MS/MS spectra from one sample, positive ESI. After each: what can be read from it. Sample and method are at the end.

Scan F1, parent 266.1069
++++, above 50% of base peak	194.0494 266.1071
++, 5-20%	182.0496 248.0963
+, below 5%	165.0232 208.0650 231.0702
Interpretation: Likely formula C11H15N5OS ([M+H]+, ion C11H16N5OS+). Confidence 0.74. Eluted at 1.7 min.
Structure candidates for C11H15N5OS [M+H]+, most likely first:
0.48 CSc1nc(NCC=C(C)CO)c2[nH]cnc2n1
0.52 none of these
Peak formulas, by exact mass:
266.1071 = C11H16N5OS+ precursor
248.0963 = C11H14N5S+
231.0702 = C11H11N4S+
194.0494 = C7H8N5S+
182.0496 = C6H8N5S+

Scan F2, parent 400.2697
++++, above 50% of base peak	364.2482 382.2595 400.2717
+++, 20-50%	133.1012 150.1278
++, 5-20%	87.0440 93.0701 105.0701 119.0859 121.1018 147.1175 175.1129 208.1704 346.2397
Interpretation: Likely formula C21H37NO6 ([M+H]+, ion C21H38NO6+). Confidence 0.83. Eluted at 4.5 min.
Peak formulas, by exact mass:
400.2717 = C21H38NO6+ precursor
382.2595 = C21H36NO5+
364.2482 = C21H34NO4+
208.1704 = C13H22NO+
150.1278 = C10H16N+
147.1175 = C11H15+
133.1012 = C10H13+
121.1018 = C9H13+
119.0859 = C9H11+
105.0701 = C8H9+
93.0701 = C7H9+
87.0440 = C4H7O2+

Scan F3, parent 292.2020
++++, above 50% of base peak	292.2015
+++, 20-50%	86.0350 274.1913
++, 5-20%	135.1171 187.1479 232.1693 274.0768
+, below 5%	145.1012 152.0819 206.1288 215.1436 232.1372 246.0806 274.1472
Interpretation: Likely formula C16H25N3O2 ([M+H]+, ion C16H26N3O2+). Confidence 0.84. Eluted at 5.2 min.
Peak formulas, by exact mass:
292.2015 = C16H26N3O2+ precursor
274.1913 = C16H24N3O+
232.1693 = C15H22NO+
215.1436 = C15H19O+
206.1288 = C11H16N3O+
187.1479 = C14H19+
152.0819 = C7H10N3O+
145.1012 = C11H13+
135.1171 = C10H15+

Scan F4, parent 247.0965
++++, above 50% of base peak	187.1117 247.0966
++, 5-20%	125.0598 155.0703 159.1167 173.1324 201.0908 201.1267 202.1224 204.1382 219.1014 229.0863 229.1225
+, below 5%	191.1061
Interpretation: Ion formula C14H15O4+; adduct and structure open. Confidence 1.00. Eluted at 5.8 min.
Peak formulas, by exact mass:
247.0966 = C14H15O4+ precursor
229.0863 = C14H13O3+
219.1014 = C13H15O3+
201.0908 = C13H13O2+
191.1061 = C12H15O2+
159.1167 = C12H15+
155.0703 = C8H11O3+
125.0598 = C7H9O2+

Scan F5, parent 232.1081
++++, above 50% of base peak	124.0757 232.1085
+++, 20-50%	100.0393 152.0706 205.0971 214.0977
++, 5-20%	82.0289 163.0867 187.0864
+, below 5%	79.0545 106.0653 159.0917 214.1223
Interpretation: Likely formula C12H13N3O2 ([M+H]+, ion C12H14N3O2+). Confidence 0.99. Eluted at 5.3 min.
Structure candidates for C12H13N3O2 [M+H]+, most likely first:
0.10 CCc1ccnc(C(=O)NCc2cocn2)c1 (in silico)
0.90 none of these
Peak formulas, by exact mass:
232.1085 = C12H14N3O2+ precursor
214.0977 = C12H12N3O+
205.0971 = C11H13N2O2+
187.0864 = C11H11N2O+
163.0867 = C9H11N2O+
159.0917 = C10H11N2+
152.0706 = C8H10NO2+
124.0757 = C7H10NO+
106.0653 = C7H8N+
100.0393 = C4H6NO2+
82.0289 = C4H4NO+

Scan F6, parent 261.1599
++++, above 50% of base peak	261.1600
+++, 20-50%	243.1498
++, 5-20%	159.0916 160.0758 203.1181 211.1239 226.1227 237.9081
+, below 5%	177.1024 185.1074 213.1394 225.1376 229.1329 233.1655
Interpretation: Ion formula C15H21N2O2+; adduct and structure open. Confidence 0.98. Eluted at 3.9 min.
Peak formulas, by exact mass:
261.1600 = C15H21N2O2+ precursor
243.1498 = C15H19N2O+
233.1655 = C14H21N2O+
229.1329 = C14H17N2O+
226.1227 = C15H16NO+
225.1376 = C15H17N2+
213.1394 = C14H17N2+
211.1239 = C14H15N2+
203.1181 = C12H15N2O+
185.1074 = C12H13N2+
177.1024 = C10H13N2O+
160.0758 = C10H10NO+
159.0916 = C10H11N2+

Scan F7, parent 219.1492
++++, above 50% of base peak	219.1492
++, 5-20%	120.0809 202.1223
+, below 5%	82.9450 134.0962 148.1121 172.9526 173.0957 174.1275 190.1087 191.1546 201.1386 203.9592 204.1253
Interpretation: Likely formula C13H18N2O ([M+H]+, ion C13H19N2O+). Confidence 0.74. Eluted at 3.1 min.
Peak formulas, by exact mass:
219.1492 = C13H19N2O+ precursor
202.1223 = C13H16NO+
201.1386 = C13H17N2+
191.1546 = C12H19N2+
174.1275 = C12H16N+
173.0957 = C12H13O+
148.1121 = C10H14N+
134.0962 = C9H12N+
120.0809 = C8H10N+

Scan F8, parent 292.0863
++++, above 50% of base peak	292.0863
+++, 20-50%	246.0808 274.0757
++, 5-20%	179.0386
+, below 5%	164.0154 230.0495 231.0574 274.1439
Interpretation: Likely formula C12H13N5O2S ([M+H]+, ion C12H14N5O2S+). Confidence 0.91. Eluted at 5.1 min.
Peak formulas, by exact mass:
292.0863 = C12H14N5O2S+ precursor
274.0757 = C12H12N5OS+
246.0808 = C11H12N5S+
230.0495 = C10H8N5S+
179.0386 = C7H7N4S+

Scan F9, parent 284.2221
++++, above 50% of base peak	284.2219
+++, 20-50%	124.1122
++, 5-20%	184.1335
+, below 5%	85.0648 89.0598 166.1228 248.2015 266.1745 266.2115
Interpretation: Ion formula C16H30NO3+; adduct and structure open. Confidence 1.00. Eluted at 3.4 min.
Peak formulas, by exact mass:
284.2219 = C16H30NO3+ precursor
266.2115 = C16H28NO2+
248.2015 = C16H26NO+
184.1335 = C10H18NO2+
166.1228 = C10H16NO+
124.1122 = C8H14N+
85.0648 = C5H9O+

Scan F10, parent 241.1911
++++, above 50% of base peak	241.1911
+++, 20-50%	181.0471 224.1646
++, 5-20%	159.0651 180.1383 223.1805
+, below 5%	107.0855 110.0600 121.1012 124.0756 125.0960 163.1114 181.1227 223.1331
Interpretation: Ion formula C13H25N2O2+; adduct and structure open. Confidence 0.98. Eluted at 5.0 min.
Peak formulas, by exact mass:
241.1911 = C13H25N2O2+ precursor
224.1646 = C13H22NO2+
223.1805 = C13H23N2O+
181.1227 = C11H17O2+
180.1383 = C11H18NO+
163.1114 = C11H15O+
125.0960 = C8H13O+
124.0756 = C7H10NO+
121.1012 = C9H13+
110.0600 = C6H8NO+
107.0855 = C8H11+

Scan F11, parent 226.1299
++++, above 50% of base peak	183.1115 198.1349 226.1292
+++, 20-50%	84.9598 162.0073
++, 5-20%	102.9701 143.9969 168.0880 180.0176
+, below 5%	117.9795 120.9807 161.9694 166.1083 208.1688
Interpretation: Likely formula C9H15N5O2 ([M+H]+, ion C9H16N5O2+). Confidence 0.94. Eluted at 3.4 min.
Peak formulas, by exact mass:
226.1292 = C9H16N5O2+ precursor
198.1349 = C8H16N5O+
183.1115 = C7H13N5O+•
168.0880 = C6H10N5O+

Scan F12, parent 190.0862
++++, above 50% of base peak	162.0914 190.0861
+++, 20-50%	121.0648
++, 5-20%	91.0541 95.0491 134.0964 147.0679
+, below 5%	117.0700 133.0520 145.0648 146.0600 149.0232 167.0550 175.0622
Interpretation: Ion formula C11H12NO2+; adduct and structure open. Confidence 1.00. Eluted at 5.2 min.
Peak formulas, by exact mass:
190.0861 = C11H12NO2+ precursor
162.0914 = C10H12NO+
147.0679 = C9H9NO+•
145.0648 = C10H9O+
134.0964 = C9H12N+
121.0648 = C8H9O+
95.0491 = C6H7O+
91.0541 = C7H7+

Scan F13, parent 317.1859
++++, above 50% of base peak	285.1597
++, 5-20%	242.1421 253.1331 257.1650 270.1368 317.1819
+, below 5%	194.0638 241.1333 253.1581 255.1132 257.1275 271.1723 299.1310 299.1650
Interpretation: Likely formula C18H24N2O3 ([M+H]+, ion C18H25N2O3+). Confidence 0.96. Eluted at 5.3 min.
Structure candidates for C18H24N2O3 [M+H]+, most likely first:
0.43 Amquinate, CCCc1cc2c(O)c(C(=O)OC)cnc2cc1N(CC)CC
0.03 CCC1=C(C)C(=O)NC1=Cc1[nH]c(C)c(C)c1CCC(=O)OC
0.54 none of these
Peak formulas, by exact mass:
285.1597 = C17H21N2O2+
257.1650 = C16H21N2O+
253.1331 = C16H17N2O+
241.1333 = C15H17N2O+

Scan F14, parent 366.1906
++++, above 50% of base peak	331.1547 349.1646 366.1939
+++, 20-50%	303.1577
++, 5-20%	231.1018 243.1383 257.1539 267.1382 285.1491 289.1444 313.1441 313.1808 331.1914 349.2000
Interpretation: No annotation. Eluted at 5.9 min.

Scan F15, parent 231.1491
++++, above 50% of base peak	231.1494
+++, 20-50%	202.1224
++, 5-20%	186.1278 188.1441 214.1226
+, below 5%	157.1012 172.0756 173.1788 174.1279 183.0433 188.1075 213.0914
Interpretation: Likely formula C14H18N2O ([M+H]+, ion C14H19N2O+). Confidence 0.93. Eluted at 2.4 min.
Peak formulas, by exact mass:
231.1494 = C14H19N2O+ precursor
214.1226 = C14H16NO+
202.1224 = C13H16NO+
188.1441 = C13H18N+
188.1075 = C12H14NO+
186.1278 = C13H16N+
174.1279 = C12H16N+
172.0756 = C11H10NO+
157.1012 = C12H13+

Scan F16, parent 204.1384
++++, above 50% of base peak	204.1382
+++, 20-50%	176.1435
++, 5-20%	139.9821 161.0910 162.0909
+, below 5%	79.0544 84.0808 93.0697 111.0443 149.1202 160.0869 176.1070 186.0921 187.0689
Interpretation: Ion formula C13H18NO+; adduct and structure open. Confidence 0.95. Eluted at 5.3 min.
Peak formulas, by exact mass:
204.1382 = C13H18NO+ precursor
176.1435 = C12H18N+
176.1070 = C11H14NO+
162.0909 = C10H12NO+
93.0697 = C7H9+
84.0808 = C5H10N+
79.0544 = C6H7+

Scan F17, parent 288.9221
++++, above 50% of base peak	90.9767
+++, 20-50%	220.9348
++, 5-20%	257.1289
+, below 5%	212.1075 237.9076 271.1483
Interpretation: No confident match or formula. Eluted at 3.9 min.

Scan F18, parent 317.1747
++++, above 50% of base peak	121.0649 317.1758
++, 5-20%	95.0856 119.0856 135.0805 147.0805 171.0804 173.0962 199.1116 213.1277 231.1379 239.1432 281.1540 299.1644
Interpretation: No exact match. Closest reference: prednisolone, CC12C=CC(=O)C=C1CCC1C2C(O)CC2(C)C1CCC2(O)C(=O)CO ([M+H-H2O]+ 343.1904), shifted by -26.0157 (-C2H2). Ion formula C19H25O4+. The link is tentative. Eluted at 5.8 min.
Peak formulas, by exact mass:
317.1758 = C19H25O4+ precursor
299.1644 = C19H23O3+
281.1540 = C19H21O2+
239.1432 = C17H19O+
213.1277 = C15H17O+
199.1116 = C14H15O+
173.0962 = C12H13O+
171.0804 = C12H11O+
147.0805 = C10H11O+
135.0805 = C9H11O+
121.0649 = C8H9O+
119.0856 = C9H11+
95.0856 = C7H11+

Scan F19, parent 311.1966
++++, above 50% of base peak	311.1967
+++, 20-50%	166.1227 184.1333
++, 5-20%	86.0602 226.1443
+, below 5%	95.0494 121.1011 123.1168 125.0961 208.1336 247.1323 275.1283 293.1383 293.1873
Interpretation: Ion formula probably C16H27N2O4+. Confidence 0.64. Eluted at 4.6 min.
Peak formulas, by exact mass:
311.1967 = C16H27N2O4+ precursor
293.1873 = C16H25N2O3+
247.1323 = C15H19O3+
226.1443 = C12H20NO3+
208.1336 = C12H18NO2+
184.1333 = C10H18NO2+
166.1227 = C10H16NO+
125.0961 = C8H13O+
123.1168 = C9H15+
121.1011 = C9H13+
95.0494 = C6H7O+
86.0602 = C4H8NO+

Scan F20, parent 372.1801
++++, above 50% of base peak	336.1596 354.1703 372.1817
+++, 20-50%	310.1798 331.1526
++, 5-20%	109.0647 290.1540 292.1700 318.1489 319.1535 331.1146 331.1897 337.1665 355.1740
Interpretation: Ion formula C21H26NO5+; adduct and structure open. Confidence 1.00. Eluted at 5.9 min.
Peak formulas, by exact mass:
372.1817 = C21H26NO5+ precursor
354.1703 = C21H24NO4+
337.1665 = C21H23NO3+•
336.1596 = C21H22NO3+
331.1526 = C19H23O5+
319.1535 = C18H23O5+
318.1489 = C21H20NO2+
310.1798 = C20H24NO2+
292.1700 = C20H22NO+
290.1540 = C20H20NO+
109.0647 = C7H9O+

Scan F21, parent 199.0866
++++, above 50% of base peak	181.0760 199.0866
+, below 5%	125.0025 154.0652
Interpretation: Likely formula C12H10N2O ([M+H]+, ion C12H11N2O+). Confidence 0.98. Eluted at 3.9 min.
Structure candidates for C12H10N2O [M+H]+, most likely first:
0.18 OCc1nccc2c1[nH]c1ccccc12
0.09 9H-pyrido[3,4-b]indol-3-ylmethanol, OCc1cc2c(cn1)[nH]c1ccccc12
0.73 none of these
Peak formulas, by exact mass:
199.0866 = C12H11N2O+ precursor
181.0760 = C12H9N2+

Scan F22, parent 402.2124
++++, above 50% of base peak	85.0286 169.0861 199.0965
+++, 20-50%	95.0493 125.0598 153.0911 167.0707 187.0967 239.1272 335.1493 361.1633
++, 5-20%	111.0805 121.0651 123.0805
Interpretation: Likely formula C19H28O8 ([M+NH4]+, ion C19H32NO8+). Confidence 0.92. Eluted at 6.1 min.
Peak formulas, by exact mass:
335.1493 = C18H23O6+
239.1272 = C13H19O4+
199.0965 = C10H15O4+
187.0967 = C9H15O4+
169.0861 = C9H13O3+
167.0707 = C9H11O3+
153.0911 = C9H13O2+
125.0598 = C7H9O2+
123.0805 = C8H11O+
121.0651 = C8H9O+
111.0805 = C7H11O+
95.0493 = C6H7O+
85.0286 = C4H5O2+

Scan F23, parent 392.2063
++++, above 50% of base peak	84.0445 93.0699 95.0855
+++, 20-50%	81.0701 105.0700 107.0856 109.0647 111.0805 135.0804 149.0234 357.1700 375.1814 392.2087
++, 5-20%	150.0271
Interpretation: Ion formula C21H30NO6+; adduct and structure open. Confidence 1.00. Eluted at 5.8 min.
Peak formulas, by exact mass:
392.2087 = C21H30NO6+ precursor
375.1814 = C21H27O6+
357.1700 = C21H25O5+
149.0234 = C8H5O3+
135.0804 = C9H11O+
111.0805 = C7H11O+
109.0647 = C7H9O+
107.0856 = C8H11+
105.0700 = C8H9+
95.0855 = C7H11+
93.0699 = C7H9+
81.0701 = C6H9+

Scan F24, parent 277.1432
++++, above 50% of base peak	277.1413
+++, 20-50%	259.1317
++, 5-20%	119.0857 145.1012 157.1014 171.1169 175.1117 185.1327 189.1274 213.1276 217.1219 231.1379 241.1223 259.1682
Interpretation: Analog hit: parthenolide | C=C1C(=O)OC2C1CCC(C)=CCCC1(C)OC21 | [M+H]+ | delta +27.9949 | +CO. Formula C16H20O4, [M+H]+. The link is tentative. Eluted at 6.0 min.
Peak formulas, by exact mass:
277.1413 = C16H21O4+ precursor
259.1317 = C16H19O3+
241.1223 = C16H17O2+
231.1379 = C15H19O2+
217.1219 = C14H17O2+
213.1276 = C15H17O+
189.1274 = C13H17O+
185.1327 = C14H17+
175.1117 = C12H15O+
171.1169 = C13H15+
157.1014 = C12H13+
145.1012 = C11H13+
119.0857 = C9H11+

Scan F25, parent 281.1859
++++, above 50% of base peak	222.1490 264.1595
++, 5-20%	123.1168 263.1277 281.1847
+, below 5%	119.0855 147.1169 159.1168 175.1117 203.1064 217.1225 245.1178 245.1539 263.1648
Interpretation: Ion formula C15H25N2O3+; adduct and structure open. Confidence 0.99. Eluted at 5.5 min.
Peak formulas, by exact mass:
281.1847 = C15H25N2O3+ precursor
264.1595 = C15H22NO3+
222.1490 = C13H20NO2+
123.1168 = C9H15+

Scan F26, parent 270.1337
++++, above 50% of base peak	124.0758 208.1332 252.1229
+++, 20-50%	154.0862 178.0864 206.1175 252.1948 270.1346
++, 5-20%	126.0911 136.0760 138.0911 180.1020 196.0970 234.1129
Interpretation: Likely formula C13H19NO5 ([M+H]+, ion C13H20NO5+). Confidence 0.86. Eluted at 3.2 min.
Peak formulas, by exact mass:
270.1346 = C13H20NO5+ precursor
252.1229 = C13H18NO4+
234.1129 = C13H16NO3+
208.1332 = C12H18NO2+
206.1175 = C12H16NO2+
196.0970 = C10H14NO3+
180.1020 = C10H14NO2+
178.0864 = C10H12NO2+
154.0862 = C8H12NO2+
138.0911 = C8H12NO+
136.0760 = C8H10NO+
126.0911 = C7H12NO+
124.0758 = C7H10NO+

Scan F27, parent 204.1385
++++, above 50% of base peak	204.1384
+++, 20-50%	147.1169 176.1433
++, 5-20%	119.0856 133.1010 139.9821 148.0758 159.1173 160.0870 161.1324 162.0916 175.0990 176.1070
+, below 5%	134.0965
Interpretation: Ion formula C13H18NO+; adduct and structure open. Confidence 0.96. Eluted at 4.3 min.
Peak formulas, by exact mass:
204.1384 = C13H18NO+ precursor
176.1433 = C12H18N+
176.1070 = C11H14NO+
175.0990 = C11H13NO+•
162.0916 = C10H12NO+
161.1324 = C12H17+
159.1173 = C12H15+
148.0758 = C9H10NO+
147.1169 = C11H15+
134.0965 = C9H12N+
133.1010 = C10H13+
119.0856 = C9H11+

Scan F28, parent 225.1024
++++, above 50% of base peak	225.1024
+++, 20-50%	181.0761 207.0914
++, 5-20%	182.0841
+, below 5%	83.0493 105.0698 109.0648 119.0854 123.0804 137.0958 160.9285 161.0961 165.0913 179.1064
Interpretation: Ion formula C14H13N2O+; adduct and structure open. Confidence 1.00. Eluted at 4.7 min.
Peak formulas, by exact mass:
225.1024 = C14H13N2O+ precursor
207.0914 = C14H11N2+
182.0841 = C12H10N2+•
181.0761 = C12H9N2+

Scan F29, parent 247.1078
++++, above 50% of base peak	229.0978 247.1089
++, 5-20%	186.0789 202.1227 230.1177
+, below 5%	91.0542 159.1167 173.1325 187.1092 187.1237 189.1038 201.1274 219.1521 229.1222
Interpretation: Likely formula C13H14N2O3 ([M+H]+, ion C13H15N2O3+). Confidence 0.92. Eluted at 5.7 min.
Peak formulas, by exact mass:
247.1089 = C13H15N2O3+ precursor
229.0978 = C13H13N2O2+
186.0789 = C11H10N2O+•
159.1167 = C12H15+
91.0542 = C7H7+

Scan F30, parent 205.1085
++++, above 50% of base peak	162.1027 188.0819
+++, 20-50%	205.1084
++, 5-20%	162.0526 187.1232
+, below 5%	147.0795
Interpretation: Ion formula C10H13N4O+; adduct and structure open. Confidence 1.00. Eluted at 4.2 min.
Peak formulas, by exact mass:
205.1084 = C10H13N4O+ precursor
188.0819 = C10H10N3O+
162.1027 = C9H12N3+

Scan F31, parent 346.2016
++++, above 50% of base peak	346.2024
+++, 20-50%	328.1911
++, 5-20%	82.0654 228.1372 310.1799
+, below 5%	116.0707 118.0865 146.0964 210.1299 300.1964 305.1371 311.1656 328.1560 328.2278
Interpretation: Ion formula C20H28NO4+; adduct and structure open. Confidence 0.91. Eluted at 3.9 min.
Peak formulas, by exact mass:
346.2024 = C20H28NO4+ precursor
328.1911 = C20H26NO3+
311.1656 = C20H23O3+
310.1799 = C20H24NO2+
300.1964 = C19H26NO2+
228.1372 = C15H18NO+
146.0964 = C10H12N+
118.0865 = C5H12NO2+
116.0707 = C5H10NO2+
82.0654 = C5H8N+

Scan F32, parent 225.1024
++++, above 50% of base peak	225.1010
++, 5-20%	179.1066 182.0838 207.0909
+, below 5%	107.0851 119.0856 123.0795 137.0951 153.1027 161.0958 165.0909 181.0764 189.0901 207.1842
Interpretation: Ion formula C14H13N2O+; adduct and structure open. Confidence 1.00. Eluted at 4.2 min.
Peak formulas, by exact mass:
225.1010 = C14H13N2O+ precursor
207.0909 = C14H11N2+
182.0838 = C12H10N2+•
181.0764 = C12H9N2+

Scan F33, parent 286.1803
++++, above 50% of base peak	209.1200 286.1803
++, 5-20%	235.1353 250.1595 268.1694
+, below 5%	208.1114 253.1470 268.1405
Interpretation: Ion formula C18H24NO2+; adduct and structure open. Confidence 0.99. Eluted at 4.1 min.
Peak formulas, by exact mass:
286.1803 = C18H24NO2+ precursor
268.1694 = C18H22NO+
250.1595 = C18H20N+
235.1353 = C17H17N+•
209.1200 = C15H15N+•

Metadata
Source given for the study: environmental samples
MS platform: Q Exactive
Extract: solid phase extraction (PPL), methanol
Material: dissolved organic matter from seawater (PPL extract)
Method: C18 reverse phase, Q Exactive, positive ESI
Setting: oxycline
Dataset: Lab ETNP 2017 and 2018
Tags: DOM, marine metabolomes
